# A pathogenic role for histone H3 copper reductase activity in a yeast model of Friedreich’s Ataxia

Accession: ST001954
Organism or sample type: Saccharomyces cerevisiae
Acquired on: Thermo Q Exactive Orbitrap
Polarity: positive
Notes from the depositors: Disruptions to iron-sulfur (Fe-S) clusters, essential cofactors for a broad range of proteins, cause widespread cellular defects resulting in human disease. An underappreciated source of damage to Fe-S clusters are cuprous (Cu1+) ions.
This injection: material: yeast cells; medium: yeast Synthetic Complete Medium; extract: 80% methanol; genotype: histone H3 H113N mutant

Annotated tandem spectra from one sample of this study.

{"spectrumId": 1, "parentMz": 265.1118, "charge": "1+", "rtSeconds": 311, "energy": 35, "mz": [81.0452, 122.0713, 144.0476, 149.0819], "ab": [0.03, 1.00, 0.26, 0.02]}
Tentative composition C12H17N4OS+.
Annotated peaks: 122.0713 C6H8N3+; 144.0476 C6H10NOS+

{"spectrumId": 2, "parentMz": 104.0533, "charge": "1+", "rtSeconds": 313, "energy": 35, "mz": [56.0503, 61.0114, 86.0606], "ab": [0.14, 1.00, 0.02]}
Composition C4H10NS+; not identified further. May be an in-source fragment.
Annotated peaks: 56.0503 C3H6N+; 61.0114 C2H5S+

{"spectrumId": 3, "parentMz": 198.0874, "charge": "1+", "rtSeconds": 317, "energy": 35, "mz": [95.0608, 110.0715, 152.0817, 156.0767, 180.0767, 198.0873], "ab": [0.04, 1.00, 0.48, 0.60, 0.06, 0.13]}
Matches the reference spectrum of N-Acetylhistidine. Formula C8H11N3O3, ion [M+H]+, structure CC(=O)NC(Cc1cnc[nH]1)C(=O)O.
Annotated peaks: 95.0608 C5H7N2+; 110.0715 C5H8N3+ histidine immonium; 152.0817 C7H10N3O+; 156.0767 C6H10N3O2+; 180.0767 C8H10N3O2+; 198.0873 C8H12N3O3+ (precursor)

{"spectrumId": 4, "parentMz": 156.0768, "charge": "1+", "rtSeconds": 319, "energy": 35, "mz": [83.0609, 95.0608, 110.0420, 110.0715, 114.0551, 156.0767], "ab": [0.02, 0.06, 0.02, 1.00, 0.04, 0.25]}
Composition C6H10N3O2+; not identified further. May be an in-source fragment. May be an in-source fragment of 3.
Annotated peaks: 95.0608 C5H7N2+; 110.0715 C5H8N3+; 156.0767 C6H10N3O2+ (precursor)

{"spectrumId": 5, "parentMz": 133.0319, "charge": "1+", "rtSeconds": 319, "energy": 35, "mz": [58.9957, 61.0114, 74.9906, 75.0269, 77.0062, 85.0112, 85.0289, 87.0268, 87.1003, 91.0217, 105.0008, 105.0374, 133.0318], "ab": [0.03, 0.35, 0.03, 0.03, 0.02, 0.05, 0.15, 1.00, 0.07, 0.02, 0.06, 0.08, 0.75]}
Likely formula C5H8O2S ([M+H]+, ion C5H9O2S+).
Candidates for C5H8O2S [M+H]+, with the chance of each: 3-methylsulfanyloxolan-2-one, CSC1CCOC1=O, p=0.42; something else, p=0.58
Annotated peaks: 61.0114 C2H5S+; 85.0112 C4H5S+; 85.0289 C4H5O2+; 87.0268 C4H7S+; 105.0008 C3H5O2S+; 105.0374 C4H9OS+; 133.0318 C5H9O2S+ (precursor)

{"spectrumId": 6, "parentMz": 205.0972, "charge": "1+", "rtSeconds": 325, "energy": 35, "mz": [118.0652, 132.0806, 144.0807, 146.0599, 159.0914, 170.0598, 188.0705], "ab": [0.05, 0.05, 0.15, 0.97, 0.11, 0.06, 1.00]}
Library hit: Tryptophan; C11H12N2O2; [M+H]+; NC(Cc1c[nH]c2ccccc12)C(=O)O. The isomer O=C(O)CNCc1c[nH]c2ccccc12 fits about as well.
Annotated peaks: 118.0652 C8H8N+; 132.0806 C9H10N+; 144.0807 C10H10N+; 146.0599 C9H8NO+; 159.0914 C10H11N2+; 170.0598 C11H8NO+; 188.0705 C11H10NO2+

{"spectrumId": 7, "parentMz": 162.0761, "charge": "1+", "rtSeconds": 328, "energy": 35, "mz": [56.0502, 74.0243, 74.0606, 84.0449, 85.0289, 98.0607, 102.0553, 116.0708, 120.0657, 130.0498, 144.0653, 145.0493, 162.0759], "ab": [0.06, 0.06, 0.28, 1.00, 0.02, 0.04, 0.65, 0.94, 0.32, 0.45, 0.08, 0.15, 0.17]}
Likely formula C6H11NO4 ([M+H]+, ion C6H12NO4+). Likely class: Carboxylic acids and derivatives.
Candidates for C6H11NO4 [M+H]+, with the chance of each: Glutamic acid gamma methyl ester, COC(=O)CCC(N)C(=O)O, p=0.07; N-acetyl-threonine, CC(=O)NC(C(=O)O)C(C)O, p=0.05; O-acetyl-threonine, CC(=O)OC(C)C(N)C(=O)O, p=0.05; something else, p=0.83
Annotated peaks: 56.0502 C3H6N+; 74.0243 C2H4NO2+; 74.0606 C3H8NO+; 84.0449 C4H6NO+; 98.0607 C5H8NO+; 102.0553 C4H8NO2+; 116.0708 C5H10NO2+; 120.0657 C4H10NO3+; 130.0498 C5H8NO3+; 144.0653 C6H10NO3+; 145.0493 C6H9O4+; 162.0759 C6H12NO4+ (precursor)

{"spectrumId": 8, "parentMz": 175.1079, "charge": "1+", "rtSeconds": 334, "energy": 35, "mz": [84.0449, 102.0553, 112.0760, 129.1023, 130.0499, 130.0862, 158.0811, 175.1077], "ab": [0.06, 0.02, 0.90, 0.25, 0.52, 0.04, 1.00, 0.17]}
Likely formula C7H14N2O3 ([M+H]+, ion C7H15N2O3+).
Candidates for C7H14N2O3 [M+H]+, with the chance of each: N-Alpha-Acetyl-Ornithine, CC(=O)NC(CCCN)C(=O)O, p=0.20; Glutamine, N-ethyl-, CCNC(CCC(N)=O)C(=O)O, p=0.03; something else, p=0.77
Annotated peaks: 84.0449 C4H6NO+; 112.0760 C6H10NO+; 129.1023 C6H13N2O+; 130.0499 C5H8NO3+; 130.0862 C6H12NO2+; 158.0811 C7H12NO3+; 175.1077 C7H15N2O3+ (precursor)

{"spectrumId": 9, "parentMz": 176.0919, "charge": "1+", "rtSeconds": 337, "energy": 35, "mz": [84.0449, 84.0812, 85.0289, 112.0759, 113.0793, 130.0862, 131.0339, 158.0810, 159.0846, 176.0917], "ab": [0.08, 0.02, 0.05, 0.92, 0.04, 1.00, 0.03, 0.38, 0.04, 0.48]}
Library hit: CCNC(CCC(=O)O)C(=O)O; C7H13NO4; [M+H]+.
Annotated peaks: 84.0449 C4H6NO+; 84.0812 C5H10N+; 85.0289 C4H5O2+; 112.0759 C6H10NO+; 130.0862 C6H12NO2+; 131.0339 C5H7O4+; 158.0810 C7H12NO3+; 176.0917 C7H14NO4+ (precursor)

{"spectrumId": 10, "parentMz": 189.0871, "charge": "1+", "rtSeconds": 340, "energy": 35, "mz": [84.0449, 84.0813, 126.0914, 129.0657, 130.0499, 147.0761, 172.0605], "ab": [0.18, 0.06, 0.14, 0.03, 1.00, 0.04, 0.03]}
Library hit: Aceglutamide; C7H12N2O4; [M+H]+; O=C(C)NC(CCC(N)=O)C(=O)O.
Annotated peaks: 84.0449 C4H6NO+; 129.0657 C5H9N2O2+; 130.0499 C5H8NO3+; 147.0761 C5H11N2O3+; 172.0605 C7H10NO4+

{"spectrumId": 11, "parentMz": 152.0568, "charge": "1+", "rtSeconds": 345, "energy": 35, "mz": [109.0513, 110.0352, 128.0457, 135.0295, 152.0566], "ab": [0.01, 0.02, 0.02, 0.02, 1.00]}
Composition C5H6N5O+; not identified further.
Annotated peaks: 109.0513 C4H5N4+; 110.0352 C4H4N3O+; 135.0295 C5H3N4O+; 152.0566 C5H6N5O+ (precursor)

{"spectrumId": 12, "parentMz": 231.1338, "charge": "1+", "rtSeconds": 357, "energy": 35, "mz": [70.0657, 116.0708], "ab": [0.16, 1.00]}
Composition C10H19N2O4+; not identified further.
Annotated peaks: 70.0657 C4H8N+; 116.0708 C5H10NO2+

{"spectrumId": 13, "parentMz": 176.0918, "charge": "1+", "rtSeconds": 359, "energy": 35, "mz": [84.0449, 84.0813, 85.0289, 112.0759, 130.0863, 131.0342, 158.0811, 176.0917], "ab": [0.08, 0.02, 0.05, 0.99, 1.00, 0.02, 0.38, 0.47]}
C7H13NO4, [M+H]+, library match (level 2). SMILES CCNC(CCC(=O)O)C(=O)O.
Annotated peaks: 84.0449 C4H6NO+; 84.0813 C5H10N+; 85.0289 C4H5O2+; 112.0759 C6H10NO+; 130.0863 C6H12NO2+; 131.0342 C5H7O4+; 158.0811 C7H12NO3+; 176.0917 C7H14NO4+ (precursor)

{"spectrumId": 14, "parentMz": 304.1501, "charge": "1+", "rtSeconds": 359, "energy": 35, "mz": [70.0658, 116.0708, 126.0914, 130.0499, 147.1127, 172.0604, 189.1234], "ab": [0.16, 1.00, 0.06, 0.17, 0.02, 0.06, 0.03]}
Tentative composition C12H22N3O6+.
Candidates for C12H21N3O6 [M+H]+, with the chance of each: Ser-Thr-Pro, CC(O)C(NC(=O)C(N)CO)C(=O)N1CCCC1C(=O)O, p=0.22; Thr-Ser-Pro, CC(O)C(N)C(=O)NC(CO)C(=O)N1CCCC1C(=O)O, p=0.09; something else, p=0.69
Annotated peaks: 70.0658 C4H8N+; 116.0708 C5H10NO2+; 126.0914 C7H12NO+; 130.0499 C5H8NO3+; 172.0604 C7H10NO4+

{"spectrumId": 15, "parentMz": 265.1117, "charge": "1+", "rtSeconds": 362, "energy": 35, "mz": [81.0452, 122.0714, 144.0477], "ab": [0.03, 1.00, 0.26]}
Composition C12H17N4OS+; not identified further.
Annotated peaks: 122.0714 C6H8N3+; 144.0477 C6H10NOS+

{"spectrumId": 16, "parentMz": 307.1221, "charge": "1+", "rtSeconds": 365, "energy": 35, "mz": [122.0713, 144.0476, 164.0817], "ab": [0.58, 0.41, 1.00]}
Likely formula C14H19N4O2S ([M]+, ion C14H19N4O2S+).
Candidates for C14H19N4O2S [M]+, with the chance of each: CC(=O)Nc1nc(C)ncc1C[n+]1csc(CCO)c1C (in silico), p=0.20; CC(=O)OCCc1sc[n+](Cc2cnc(C)nc2N)c1C, p=0.09; CC(=O)Nc1ccc(C[n+]2csc(CCO)c2C)c(N)n1, p=0.03; something else, p=0.68
Annotated peaks: 122.0713 C6H8N3+; 144.0476 C6H10NOS+; 164.0817 C8H10N3O+

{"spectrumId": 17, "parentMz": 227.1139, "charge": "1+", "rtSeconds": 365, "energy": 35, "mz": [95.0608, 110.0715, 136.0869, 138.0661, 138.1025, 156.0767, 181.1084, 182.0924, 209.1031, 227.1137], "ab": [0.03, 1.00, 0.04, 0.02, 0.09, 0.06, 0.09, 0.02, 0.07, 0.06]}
Likely formula C9H14N4O3 ([M+H]+, ion C9H15N4O3+).
Candidates for C9H14N4O3 [M+H]+, with the chance of each: Alanylhistidine, CC(N)C(=O)NC(Cc1cnc[nH]1)C(=O)O, p=0.26; CC(NC(=O)C(N)Cc1cnc[nH]1)C(=O)O, p=0.04; Carnosine, NCCC(=O)NC(Cc1cnc[nH]1)C(=O)O, p=0.03; something else, p=0.67
Annotated peaks: 110.0715 C5H8N3+; 138.1025 C7H12N3+; 156.0767 C6H10N3O2+; 181.1084 C8H13N4O+; 209.1031 C9H13N4O2+; 227.1137 C9H15N4O3+ (precursor)

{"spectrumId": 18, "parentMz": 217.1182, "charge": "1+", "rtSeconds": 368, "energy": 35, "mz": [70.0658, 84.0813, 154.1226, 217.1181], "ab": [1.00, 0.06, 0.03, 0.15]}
Likely formula C9H16N2O4 ([M+H]+, ion C9H17N2O4+). Likely class: Carboxylic acids and derivatives.
Candidates for C9H16N2O4 [M+H]+, with the chance of each: prolylthreonine, CC(O)C(NC(=O)C1CCCN1)C(=O)O, p=0.28; H-thr-pro-oh, CC(O)C(N)C(=O)N1CCCC1C(=O)O, p=0.04; something else, p=0.68
Annotated peaks: 70.0658 C4H8N+; 84.0813 C5H10N+; 217.1181 C9H17N2O4+ (precursor)

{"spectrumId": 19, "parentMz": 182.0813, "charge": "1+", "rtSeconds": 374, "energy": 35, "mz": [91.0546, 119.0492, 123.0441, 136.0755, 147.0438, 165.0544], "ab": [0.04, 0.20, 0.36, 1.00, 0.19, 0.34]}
Putatively Tyrosine (C9H11NO3, [M+H]+): NC(Cc1ccc(O)cc1)C(=O)O.
Annotated peaks: 91.0546 C7H7+; 119.0492 C8H7O+; 123.0441 C7H7O2+; 136.0755 C8H10NO+; 147.0438 C9H7O2+; 165.0544 C9H9O3+

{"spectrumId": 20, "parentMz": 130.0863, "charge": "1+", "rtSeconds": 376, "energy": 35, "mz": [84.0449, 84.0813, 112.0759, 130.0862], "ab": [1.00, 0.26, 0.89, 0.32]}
Composition C6H12NO2+; not identified further.
Annotated peaks: 84.0449 C4H6NO+; 84.0813 C5H10N+; 112.0759 C6H10NO+; 130.0862 C6H12NO2+ (precursor)
